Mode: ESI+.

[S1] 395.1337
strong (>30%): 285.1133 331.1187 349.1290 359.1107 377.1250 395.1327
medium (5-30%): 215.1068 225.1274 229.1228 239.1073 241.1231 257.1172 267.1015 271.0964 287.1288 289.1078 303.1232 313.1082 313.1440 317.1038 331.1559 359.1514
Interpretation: C19H23O9+; most likely C19H22O9 as [M+H]+. No structure assigned. (p = 0.93). It comes off at 3.9 min.
Fragment ions: 395.1327: C19H23O9+ (precursor) | 349.1290: C18H21O7+ | 331.1187: C18H19O6+ | 313.1082: C18H17O5+ | 303.1232: C17H19O5+ | 289.1078: C16H17O5+ | 287.1288: C17H19O4+ | 285.1133: C17H17O4+ | 271.0964: C16H15O4+ | 267.1015: C17H15O3+ | 257.1172: C16H17O3+ | 241.1231: C16H17O2+ | 239.1073: C16H15O2+ | 229.1228: C15H17O2+ | 225.1274: C16H17O+ | 215.1068: C14H15O2+

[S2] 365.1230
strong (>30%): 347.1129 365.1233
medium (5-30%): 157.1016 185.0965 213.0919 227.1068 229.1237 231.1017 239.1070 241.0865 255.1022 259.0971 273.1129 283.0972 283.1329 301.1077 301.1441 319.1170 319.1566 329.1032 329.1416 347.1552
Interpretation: Composition C18H21O8+; not identified further. May be an in-source fragment. (p = 0.92). It comes off at 3.9 min.
Fragment ions: 365.1233: C18H21O8+ (precursor) | 347.1129: C18H19O7+ | 329.1032: C18H17O6+ | 319.1170: C17H19O6+ | 301.1077: C17H17O5+ | 283.0972: C17H15O4+ | 273.1129: C16H17O4+ | 259.0971: C15H15O4+ | 255.1022: C16H15O3+ | 241.0865: C15H13O3+ | 239.1070: C16H15O2+ | 231.1017: C14H15O3+ | 227.1068: C15H15O2+ | 213.0919: C14H13O2+ | 185.0965: C13H13O+ | 157.1016: C12H13+

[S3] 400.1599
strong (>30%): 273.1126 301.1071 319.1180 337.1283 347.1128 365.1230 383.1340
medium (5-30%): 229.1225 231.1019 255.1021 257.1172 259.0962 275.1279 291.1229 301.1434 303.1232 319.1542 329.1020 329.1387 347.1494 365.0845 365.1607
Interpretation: Composition C18H26NO9+; not identified further. (p = 1.00). It comes off at 4.0 min.
Fragment ions: 383.1340: C18H23O9+ | 365.1230: C18H21O8+ | 347.1128: C18H19O7+ | 337.1283: C17H21O7+ | 329.1020: C18H17O6+ | 319.1180: C17H19O6+ | 303.1232: C17H19O5+ | 301.1071: C17H17O5+ | 291.1229: C16H19O5+ | 275.1279: C16H19O4+ | 273.1126: C16H17O4+ | 259.0962: C15H15O4+ | 257.1172: C16H17O3+ | 255.1021: C16H15O3+ | 231.1019: C14H15O3+ | 229.1225: C15H17O2+

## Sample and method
Source given for the study: environmental samples
Instrument: Q Exactive
Study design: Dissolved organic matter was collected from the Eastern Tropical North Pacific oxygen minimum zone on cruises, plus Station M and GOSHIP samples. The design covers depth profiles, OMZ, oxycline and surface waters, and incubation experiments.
Extract: solid phase extraction (PPL), methanol
Material: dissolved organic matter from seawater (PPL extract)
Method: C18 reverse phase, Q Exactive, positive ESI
Title: Lab ETNP 2017 and 2018
Keywords: DOM, marine metabolomes
